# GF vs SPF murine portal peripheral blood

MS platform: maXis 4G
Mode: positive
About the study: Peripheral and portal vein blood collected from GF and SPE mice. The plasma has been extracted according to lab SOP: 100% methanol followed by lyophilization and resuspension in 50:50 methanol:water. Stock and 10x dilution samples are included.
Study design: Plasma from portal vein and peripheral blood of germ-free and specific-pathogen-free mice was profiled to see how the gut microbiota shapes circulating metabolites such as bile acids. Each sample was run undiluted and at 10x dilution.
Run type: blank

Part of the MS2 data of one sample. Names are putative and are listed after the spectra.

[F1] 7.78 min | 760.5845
760.5873:19 "precursor"
758.5738:9
705.9332:5
701.6950:4
672.0801:5
638.8169:7
569.7082:5
550.0538:4
521.0134:5
516.8953:8
461.1508:5
389.0827:5
367.2040:6
334.0672:5
331.0576:6
330.1723:5
264.2639:5
224.1291:6 "C12H18NO3+"
185.0845:5
184.0757:100 "C5H15NO4P+"
179.0376:5
125.0014:7 "C2H6O4P+"
[F2] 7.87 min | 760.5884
760.5823:46
758.5649:26
739.9384:12
736.8228:12
694.8578:10
677.8990:11
642.7765:13
551.0591:11
535.9288:11
512.9127:10
412.8508:10
407.0600:9
251.0887:10
197.9244:10
186.0776:10
185.0787:18
184.0733:100
152.9896:11
145.0684:14
124.9986:16
113.9669:9
97.0664:20 "C6H9O+"
[F3] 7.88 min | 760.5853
758.5805:26
696.5870:8
687.2714:9
671.0265:9
648.8256:9
604.1512:8
572.4610:9
521.2563:9
414.9268:9
410.9304:7
331.8462:8
316.9327:10
306.9425:9
301.0457:10
264.2668:8
220.9570:9
185.0788:7
184.1192:8
184.0745:100 "C5H15NO4P+"
125.0031:11
104.1078:7 "C5H14NO+"
86.0985:8
[F4] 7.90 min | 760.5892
758.5794:30
751.9164:11
747.0062:5
722.0558:5
669.0309:5
632.6492:5
608.7578:6
578.8859:5
571.6528:5
555.0066:7
522.9902:5
478.0359:5
443.1302:6
374.9361:6
271.1112:6 "C13H20O4P+"
236.9612:5
195.0414:5
185.0772:10
184.0760:100
184.0463:7
183.0506:7
95.0842:5
[F5] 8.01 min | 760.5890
760.5934:29 "precursor"
758.5691:11
758.4951:5
728.5959:5
693.0458:5
672.8984:6
659.9729:5
606.9217:5
584.8289:5
544.6357:5
499.7432:5
464.7132:5
442.8713:6
404.8568:5
390.8955:5
359.0946:5
338.3082:5 "C21H40NO2+"
335.9495:5
334.0719:5
321.0967:5
184.0749:100 "C5H15NO4P+"
87.1035:5
[F6] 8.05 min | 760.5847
760.5833:26 "precursor"
758.5833:32
660.9174:8
633.9924:7
595.4109:5
577.1953:6
536.0104:6
413.1076:5
403.7034:7
357.0417:7
307.9324:6
262.2527:5
226.1743:6
203.1801:5 "C15H23+"
192.0630:6
184.0753:100 "C5H15NO4P+"
175.9777:5
155.0035:5
134.9211:7
125.0022:13
107.9762:5
105.0703:6 "C8H9+"
[F7] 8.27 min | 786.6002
786.6016:31 "precursor"
784.5713:25
783.5809:12
744.9402:11
687.0322:10
544.0063:11
485.0164:10
465.1312:9
426.1850:11
424.2227:11
327.0046:9
302.0428:9
274.0241:9
224.1389:9
215.0279:13
185.0784:34
184.0758:100 "C5H15NO4P+"
145.0982:12
127.1510:10
123.0026:10
111.0845:9
97.0685:9
[F8] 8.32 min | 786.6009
786.5942:11
784.5767:12
782.5660:7
700.4608:5
693.1066:5
676.4747:5
674.9110:4
636.8126:4
600.5009:7
558.3757:5
551.2729:5
540.7713:5
470.9816:6
377.2424:5
335.0274:5
327.1892:4
206.9256:5
199.8952:4
184.0751:100 "C5H15NO4P+"
125.0024:14
121.0310:6
86.1001:4
[F9] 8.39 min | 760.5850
760.5891:21 "precursor"
758.5667:18
697.0907:3
608.0444:3
590.1923:3
585.7317:3
528.7899:2
478.3222:3
416.0771:3
382.1665:3
371.1570:3
360.9257:2
347.1290:4
248.8991:3
230.0416:2
226.9733:3
185.0710:2
184.0747:100 "C5H15NO4P+"
166.1596:4 "C11H20N+"
134.0697:3
123.0898:2
86.0971:4 "C5H12N+"
[F10] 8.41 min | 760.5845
760.5901:23 "precursor"
758.5731:18
757.4009:2
570.9055:2
399.2288:3
184.0753:100 "C5H15NO4P+"
125.0015:2
[F11] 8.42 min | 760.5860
760.5883:34 "precursor"
758.5681:23
693.1179:2
655.7874:3
654.7454:2
631.6563:2
626.7308:2
581.1268:3
566.9779:3
489.1809:2
433.0591:3
401.8579:2
342.9282:2
325.1189:3
310.9606:3
280.9286:2
237.0887:2
185.0802:5
184.0741:100 "C5H15NO4P+"
161.0832:3
159.0250:2
125.0050:7
[F12] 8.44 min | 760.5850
760.5797:29
758.5666:13
688.8680:2
598.3844:2
511.5828:2
232.8640:2
185.0755:5
184.0753:100 "C5H15NO4P+"
137.0594:2
125.0029:5
82.9461:2
[F13] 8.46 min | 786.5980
786.5989:21 "precursor"
784.5834:20
782.5665:6
776.2052:6
714.5278:6
680.9832:5
680.4103:5
649.5131:9
625.8654:4
383.2228:4
351.9000:5
335.1854:5
309.1480:5 "C13H26O6P+"
291.1384:5 "C13H24O5P+"
260.9136:5
237.1093:6
237.0116:5
187.0926:5
185.0806:16
184.0755:100 "C5H15NO4P+"
125.0016:22 "C2H6O4P+"
83.0845:5
[F14] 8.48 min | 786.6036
784.5791:20
783.5613:4
779.5368:5
708.4441:4
692.7744:5
671.0037:4
650.5308:6 "C39H73NO4P+"
649.5092:9
621.8494:4
609.3204:4
528.7537:6
311.2936:4
306.1802:4
229.0396:4
228.9748:3
213.0726:3
185.0848:11 "C12H11NO+•"
184.0743:100 "C5H15NO4P+"
146.9791:4
139.0111:4
125.0015:16 "C2H6O4P+"
119.0849:4
[F15] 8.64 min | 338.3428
338.3442:100 "precursor"
322.3204:7
321.3168:27 "C22H41O+ (loss of NH3)"
304.3075:3
303.3074:10 "C22H39+ (loss of H2O + NH3)"
254.2459:4
240.2337:4 "C15H30NO+ (loss of C7H14)"
198.1871:2 "C12H24NO+"
177.1636:5
170.1528:4
128.1086:3 "C7H14NO+"
125.1346:2
121.1025:3 "C9H13+"
114.0931:2 "C6H12NO+"
111.1196:8
109.1027:4 "C8H13+"
100.0766:3 "C5H10NO+"
97.1019:8 "C7H13+"
95.0873:5 "C7H11+"
85.1029:7
83.0871:8 "C6H11+"
81.0719:5
[F16] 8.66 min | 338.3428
338.3434:100 "precursor"
322.3217:4
321.3165:23 "C22H41O+ (loss of NH3)"
304.3066:3
303.3098:8
233.2250:2
226.2173:3 "C14H28NO+"
212.2009:2
191.1827:3
184.1708:6 "C11H22NO+"
149.1340:6 "C11H17+"
142.1225:3
139.1138:3 "C9H15O+"
135.1182:4 "C10H15+"
128.1095:4
123.1177:2 "C9H15+"
121.1023:4 "C9H13+"
114.0915:4 "C6H12NO+"
111.1185:3 "C8H15+"
100.0765:4 "C5H10NO+"
97.1033:8
83.0862:9 "C6H11+"
[F17] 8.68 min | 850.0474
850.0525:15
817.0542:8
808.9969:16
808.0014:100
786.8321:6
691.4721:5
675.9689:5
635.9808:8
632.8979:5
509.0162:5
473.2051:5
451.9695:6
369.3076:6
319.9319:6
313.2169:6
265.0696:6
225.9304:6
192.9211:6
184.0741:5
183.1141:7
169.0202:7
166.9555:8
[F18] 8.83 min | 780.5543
780.5511:12 "precursor"
706.6717:4
693.9910:13
693.9304:4
676.1024:5
644.0093:4
594.6223:4
504.5067:4
454.8588:4
417.9001:4
406.3850:5
394.7854:4
385.2003:4
348.8868:4
244.9240:5
225.0462:4
188.0706:4 "C4H15NO5P+"
185.0785:6
184.0748:100 "C5H15NO4P+"
170.0472:4
163.0123:4
86.0981:4
[F19] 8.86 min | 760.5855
760.5843:33 "precursor"
758.5643:20
758.4870:2
185.0762:7
184.0753:100 "C5H15NO4P+"
125.0020:6
86.0988:5
[F20] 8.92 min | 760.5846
760.5832:26 "precursor"
758.5712:15
186.0796:4
185.0800:6
184.0751:100 "C5H15NO4P+"
125.0006:8 "C2H6O4P+"
86.0981:3

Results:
F1 (760.5845): Fragments are those of a phosphatidylcholine. Mass fits PC 34:1, C42H82NO8P, as [M+H]+.
F2 (760.5884): Lipid: PC 34:1 (C42H82NO8P, [M+H]+).
F3 (760.5853): Level 3: PC 34:1 | C42H82NO8P | [M+H]+. Only the total of carbons and double bonds is known.
F4 (760.5892): PC 34:1, C42H82NO8P, [M+H]+; phosphatidylcholine by its class-specific fragments.
F5 (760.5890): [M+H]+ of PC 34:1, C42H82NO8P (rule-based lipid annotation). Sum composition; the individual chains are not resolved.
F6 (760.5847): Fragments are those of a phosphatidylcholine. Mass fits PC 34:1, C42H82NO8P, as [M+H]+.
F7 (786.6002): Lipid: PC 36:2 (C44H84NO8P, [M+H]+). Only the total of carbons and double bonds is known.
F8 (786.6009): Level 3: PC 36:2 | C44H84NO8P | [M+H]+.
F9 (760.5850): phosphatidylcholine; PC 34:1; C42H82NO8P; [M+H]+. Sum composition; the individual chains are not resolved.
F10 (760.5845): Lipid: PC 34:1 (C42H82NO8P, [M+H]+). Only the total of carbons and double bonds is known.
F11 (760.5860): Lipid: PC 34:1 (C42H82NO8P, [M+H]+).
F12 (760.5850): [M+H]+ of PC 34:1, C42H82NO8P (rule-based lipid annotation). Sum composition; the individual chains are not resolved.
F13 (786.5980): PC 36:2, C44H84NO8P, [M+H]+; phosphatidylcholine by its class-specific fragments. Sum composition; the individual chains are not resolved.
F14 (786.6036): The ion is C44H85NO8P+.
F15 (338.3428): Likely formula C22H43NO ([M+H]+, ion C22H44NO+). (p = 0.95)
F16 (338.3428): Likely formula C22H43NO ([M+H]+, ion C22H44NO+).
F17 (850.0474): No annotation.
F18 (780.5543): Fragments are those of a phosphatidylcholine. Mass fits PC 36:5, C44H78NO8P, as [M+H]+.
F19 (760.5855): [M+H]+ of PC 34:1, C42H82NO8P (rule-based lipid annotation).
F20 (760.5846): Level 3: PC 34:1 | C42H82NO8P | [M+H]+. Sum composition; the individual chains are not resolved.
